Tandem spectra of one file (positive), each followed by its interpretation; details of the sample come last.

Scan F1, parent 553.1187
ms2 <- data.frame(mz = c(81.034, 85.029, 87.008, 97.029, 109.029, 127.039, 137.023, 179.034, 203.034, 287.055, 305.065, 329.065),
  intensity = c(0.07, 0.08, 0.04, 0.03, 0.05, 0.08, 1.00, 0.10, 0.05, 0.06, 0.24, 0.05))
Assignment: C24H25O15+; most likely C24H24O15 as [M+H]+. No structure assigned. (p = 0.96). CE 27.5.
Annotated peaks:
m/z 329.065 C17H13O7+
m/z 305.065 C15H13O7+
m/z 287.055 C15H11O6+
m/z 203.034 C11H7O4+
m/z 179.034 C9H7O4+
m/z 137.023 C7H5O3+
m/z 127.039 C6H7O3+
m/z 109.029 C6H5O2+
m/z 87.008 C3H3O3+
m/z 85.029 C4H5O2+
m/z 81.034 C5H5O+
Structure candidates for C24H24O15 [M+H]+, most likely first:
O=C(O)CC(=O)OCC1OC(OC2=C(c3cc(O)c(O)c(O)c3)OC3C=C(O)C=C(O)C3=C2)C(O)C(O)C1O (0.11)
O=C(CC(=O)OC1OC(CO)C(O)C(O)C1O)OC1=C(c2ccc(O)c(O)c2)OC2C=C(O)C=C(O)C2C1=O (0.03)
other (0.86)

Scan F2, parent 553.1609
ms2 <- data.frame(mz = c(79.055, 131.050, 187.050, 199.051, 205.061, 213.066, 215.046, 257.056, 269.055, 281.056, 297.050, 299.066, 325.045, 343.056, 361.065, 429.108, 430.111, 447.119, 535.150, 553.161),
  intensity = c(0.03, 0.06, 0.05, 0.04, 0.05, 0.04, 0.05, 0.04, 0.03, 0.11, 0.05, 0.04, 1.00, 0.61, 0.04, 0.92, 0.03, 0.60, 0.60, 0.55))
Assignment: No annotation. CE 27.5.

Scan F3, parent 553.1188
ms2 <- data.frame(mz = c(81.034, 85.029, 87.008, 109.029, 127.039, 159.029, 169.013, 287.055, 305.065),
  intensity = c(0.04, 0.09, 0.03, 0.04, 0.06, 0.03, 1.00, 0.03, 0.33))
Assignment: C24H25O15+; most likely C24H24O15 as [M+H]+. No structure assigned. (p = 0.99). CE 27.5.
Annotated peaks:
m/z 305.065 C15H13O7+
m/z 169.013 C7H5O5+
m/z 127.039 C6H7O3+
m/z 85.029 C4H5O2+

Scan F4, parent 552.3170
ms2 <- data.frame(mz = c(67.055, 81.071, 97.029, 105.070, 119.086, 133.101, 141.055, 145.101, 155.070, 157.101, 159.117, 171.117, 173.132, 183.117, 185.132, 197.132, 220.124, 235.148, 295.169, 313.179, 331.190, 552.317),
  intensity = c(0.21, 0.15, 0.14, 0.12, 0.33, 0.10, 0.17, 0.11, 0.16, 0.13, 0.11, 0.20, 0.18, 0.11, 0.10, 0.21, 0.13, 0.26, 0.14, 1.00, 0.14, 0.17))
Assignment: C29H46NO9+; most likely C29H42O9 as [M+NH4]+. No structure assigned. (p = 0.99). CE 27.5.
Annotated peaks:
m/z 552.317 C29H46NO9+ precursor
m/z 331.190 C20H27O4+
m/z 313.179 C20H25O3+
m/z 295.169 C20H23O2+
m/z 235.148 C18H19+
m/z 220.124 C17H16+•
m/z 197.132 C15H17+
m/z 185.132 C14H17+
m/z 183.117 C14H15+
m/z 173.132 C13H17+
m/z 171.117 C13H15+
m/z 159.117 C12H15+
m/z 157.101 C12H13+
m/z 155.070 C8H11O3+
m/z 145.101 C11H13+
m/z 141.055 C7H9O3+
m/z 133.101 C10H13+
m/z 119.086 C9H11+
m/z 105.070 C8H9+
m/z 97.029 C5H5O2+
m/z 81.071 C6H9+
m/z 67.055 C5H7+

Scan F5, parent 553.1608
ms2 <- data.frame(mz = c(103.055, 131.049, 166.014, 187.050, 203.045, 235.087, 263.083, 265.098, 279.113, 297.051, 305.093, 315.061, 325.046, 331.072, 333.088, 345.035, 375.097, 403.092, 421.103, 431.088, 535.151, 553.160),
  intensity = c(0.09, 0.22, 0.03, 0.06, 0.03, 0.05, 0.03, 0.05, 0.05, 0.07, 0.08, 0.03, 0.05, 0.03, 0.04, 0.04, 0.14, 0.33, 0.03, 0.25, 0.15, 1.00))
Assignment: Best ion formula, uncertain: C31H25N2O8+. (p = 0.51). CE 27.5.
Annotated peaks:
m/z 553.160 C31H25N2O8+ precursor
m/z 535.151 C31H23N2O7+ (loss of H2O)
m/z 431.088 C23H15N2O7+
m/z 421.103 C22H17N2O7+
m/z 403.092 C22H15N2O6+
m/z 375.097 C21H15N2O5+
m/z 345.035 C15H9N2O8+
m/z 333.088 C19H13N2O4+
m/z 331.072 C19H11N2O4+
m/z 325.046 C16H9N2O6+
m/z 315.061 C15H11N2O6+
m/z 305.093 C18H13N2O3+
m/z 297.051 C15H9N2O5+
m/z 279.113 C17H15N2O2+
m/z 265.098 C16H13N2O2+
m/z 235.087 C15H11N2O+
m/z 203.045 C10H7N2O3+
m/z 187.050 C10H7N2O2+
m/z 166.014 C7H4NO4+
m/z 131.049 C9H7O+
m/z 103.055 C8H7+

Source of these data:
Species named by the depositors: Scutellaria barbata
Instrument: Q Exactive
Project: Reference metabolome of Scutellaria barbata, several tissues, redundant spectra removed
